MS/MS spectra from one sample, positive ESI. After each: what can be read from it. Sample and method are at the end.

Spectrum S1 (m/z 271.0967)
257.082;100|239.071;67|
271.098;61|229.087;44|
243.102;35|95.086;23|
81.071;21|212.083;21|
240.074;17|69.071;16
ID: Composition C16H15O4+; not identified further. (p = 0.99). Eluted at 1013 s.
Assigned peaks: 69.071: C5H9+ | 81.071: C6H9+ loss of C10H6O4 | 229.087: C14H13O3+ loss of C2H2O | 239.071: C15H11O3+ loss of CH4O | 243.102: C15H15O3+ loss of CO | 257.082: C15H13O4+ loss of CH2 | 271.098: precursor

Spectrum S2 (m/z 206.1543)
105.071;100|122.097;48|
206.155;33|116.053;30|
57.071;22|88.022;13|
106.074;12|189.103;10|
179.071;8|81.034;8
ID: Ion C13H20NO+, likely [M+H]+ of C13H19NO; structure open. (p = 0.99). Eluted at 1013 s.
Assigned peaks: 57.071: C4H9+ loss of C9H11NO | 81.034: C5H5O+ loss of C8H15N | 105.071: C8H9+ loss of C5H11NO | 122.097: C8H12N+ loss of C5H8O | 206.155: precursor

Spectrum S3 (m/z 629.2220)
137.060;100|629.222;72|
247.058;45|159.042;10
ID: Ion C30H38NaO13+, likely [M+Na]+ of C30H38O13; structure open. (p = 0.98). Eluted at 1016 s.
Assigned peaks: 137.060: C8H9O2+ | 159.042: C8H8NaO2+ | 629.222: precursor

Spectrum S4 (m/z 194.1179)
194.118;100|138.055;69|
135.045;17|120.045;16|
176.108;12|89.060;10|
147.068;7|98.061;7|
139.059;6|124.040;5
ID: Ion C11H16NO2+, likely [M+H]+ of C11H15NO2; structure open. (p = 0.87). Eluted at 1009 s.
Assigned peaks: 98.061: C5H8NO+ loss of C6H8O | 120.045: C7H6NO+ loss of C4H10O | 124.040: C6H6NO2+ loss of C5H10 | 135.045: C8H7O2+ loss of C3H9N | 138.055: C7H8NO2+ loss of C4H8 | 176.108: C11H14NO+ loss of H2O | 194.118: precursor

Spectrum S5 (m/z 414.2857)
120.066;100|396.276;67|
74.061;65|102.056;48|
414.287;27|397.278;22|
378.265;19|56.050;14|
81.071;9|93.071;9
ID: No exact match. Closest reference: FA 16:1 amide of homoserine ([M+H]+ 356.2795), shifted by +58.0055 (+C2H2O2). Likely C22H39NO6, observed as [M+H]+. The scaffold is a hypothesis. Eluted at 1012 s.
Assigned peaks: 56.050: C3H6N+ | 74.061: C3H8NO+ | 81.071: C6H9+ | 93.071: C7H9+ | 102.056: C4H8NO2+ | 120.066: C4H10NO3+ | 378.265: C22H36NO4+ loss of 2 H2O | 396.276: C22H38NO5+ loss of H2O | 414.287: precursor

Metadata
Organism: Cyrtopodium glutiniferum
MS platform: Q Exactive Plus
Study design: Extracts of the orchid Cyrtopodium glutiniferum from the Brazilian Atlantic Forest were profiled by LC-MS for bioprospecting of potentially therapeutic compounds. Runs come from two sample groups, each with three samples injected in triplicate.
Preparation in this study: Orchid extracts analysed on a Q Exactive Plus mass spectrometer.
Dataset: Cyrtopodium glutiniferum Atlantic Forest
